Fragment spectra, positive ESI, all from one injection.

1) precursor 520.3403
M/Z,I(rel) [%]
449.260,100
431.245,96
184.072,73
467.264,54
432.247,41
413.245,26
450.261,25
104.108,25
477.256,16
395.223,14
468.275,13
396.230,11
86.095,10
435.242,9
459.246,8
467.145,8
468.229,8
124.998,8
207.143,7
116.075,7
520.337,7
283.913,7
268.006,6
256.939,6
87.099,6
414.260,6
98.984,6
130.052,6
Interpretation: [M+H]+ of LPC 18:2, C26H50NO7P (rule-based lipid annotation). tR 354 s.
Fragment ions: 98.984 H4O4P+; 184.072 C9H12O4+•; 414.260 C18H41NO7P+; 431.245 C21H38NO6P+•; 520.337 precursor

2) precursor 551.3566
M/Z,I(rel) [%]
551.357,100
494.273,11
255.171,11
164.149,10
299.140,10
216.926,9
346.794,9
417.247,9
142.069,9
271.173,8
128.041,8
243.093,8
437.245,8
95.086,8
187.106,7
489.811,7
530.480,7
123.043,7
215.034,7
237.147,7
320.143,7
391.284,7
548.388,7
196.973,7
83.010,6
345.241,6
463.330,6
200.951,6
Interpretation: No annotation. tR 395 s.

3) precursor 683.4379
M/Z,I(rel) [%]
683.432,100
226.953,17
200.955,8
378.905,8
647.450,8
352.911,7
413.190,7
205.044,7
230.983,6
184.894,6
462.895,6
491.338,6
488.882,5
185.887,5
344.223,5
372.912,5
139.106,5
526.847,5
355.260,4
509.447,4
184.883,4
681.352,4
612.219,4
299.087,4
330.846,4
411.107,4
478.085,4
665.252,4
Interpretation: No annotation. tR 393 s.

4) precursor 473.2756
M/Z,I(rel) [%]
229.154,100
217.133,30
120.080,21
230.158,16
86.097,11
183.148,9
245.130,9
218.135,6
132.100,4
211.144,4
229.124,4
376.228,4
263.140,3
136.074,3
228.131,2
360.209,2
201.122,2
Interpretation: Ion C25H37N4O5+, likely [M+H]+ of C25H36N4O5; structure open. Likely class: Polypeptides. tR 169 s.
Fragment ions: 86.097 C5H12N+; 120.080 C8H10N+; 211.144 C11H19N2O2+; 217.133 C13H17N2O+; 229.154 C11H21N2O3+
Ranked candidates for C25H36N4O5 [M+H]+: CCC(C)C(NC(=O)C1CCCN1C(=O)C(Cc1ccccc1)NC(=O)C1CCCN1)C(=O)O (in silico) (19%); CC(C)CC(NC(=O)C1CCCN1C(=O)C(Cc1ccccc1)NC(=O)C1CCCN1)C(=O)O (in silico) (3%); not listed (78%)

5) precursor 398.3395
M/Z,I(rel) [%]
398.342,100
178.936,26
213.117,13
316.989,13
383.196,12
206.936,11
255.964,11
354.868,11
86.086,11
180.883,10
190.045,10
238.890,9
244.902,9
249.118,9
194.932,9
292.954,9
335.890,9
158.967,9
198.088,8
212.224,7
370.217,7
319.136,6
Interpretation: Unassigned. tR 235 s.

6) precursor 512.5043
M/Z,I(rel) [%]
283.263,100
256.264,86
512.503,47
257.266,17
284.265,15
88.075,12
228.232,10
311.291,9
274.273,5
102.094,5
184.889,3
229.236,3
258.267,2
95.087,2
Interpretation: The ion is C32H66NO3+. Likely class: Fatty Acyls. tR 404 s.
Fragment ions: 88.075 C4H10NO+; 228.232 C14H30NO+; 256.264 C16H34NO+; 274.273 C16H36NO2+; 283.263 C18H35O2+; 512.503 precursor

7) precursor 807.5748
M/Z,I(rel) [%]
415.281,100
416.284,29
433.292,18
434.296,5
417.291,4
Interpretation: The ion is C48H80NaO8+. Likely class: Steroids and steroid derivatives. tR 343 s.
Fragment ions: 415.281 C24H40NaO4+; 433.292 C24H42NaO5+

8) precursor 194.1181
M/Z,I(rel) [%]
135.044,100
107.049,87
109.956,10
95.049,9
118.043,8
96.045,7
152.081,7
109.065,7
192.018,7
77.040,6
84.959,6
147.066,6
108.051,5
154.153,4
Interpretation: The ion is C11H16NO2+. tR 299 s.
Fragment ions: 95.049 C6H7O+; 96.045 C5H6NO+; 107.049 C7H7O+; 109.065 C7H9O+; 135.044 C8H7O2+

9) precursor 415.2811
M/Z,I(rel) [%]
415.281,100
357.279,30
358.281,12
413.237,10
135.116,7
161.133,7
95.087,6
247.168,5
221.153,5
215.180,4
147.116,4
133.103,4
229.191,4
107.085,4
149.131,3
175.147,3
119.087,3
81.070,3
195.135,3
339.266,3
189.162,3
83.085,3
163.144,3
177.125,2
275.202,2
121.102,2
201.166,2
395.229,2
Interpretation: The ion is C24H40NaO4+. Likely class: Steroids and steroid derivatives. May be an in-source fragment. tR 345 s.
Fragment ions: 81.070 C6H9+; 83.085 C6H11+; 107.085 C8H11+; 121.102 C9H13+; 135.116 C10H15+; 161.133 C12H17+; 175.147 C13H19+; 177.125 C10H18NaO+; 195.135 C10H20NaO2+; 215.180 C16H23+; 221.153 C14H21O2+; 275.202 C18H27O2+; 357.279 C24H37O2+; 415.281 precursor

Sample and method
Mass spectrometer: maXis
Method: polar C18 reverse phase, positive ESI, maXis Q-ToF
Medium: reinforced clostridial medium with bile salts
Time: 72 h anaerobic incubation
Run type: medium control
Strain: Propionibacterium propionicum F0230
Extract: methanol
Dataset: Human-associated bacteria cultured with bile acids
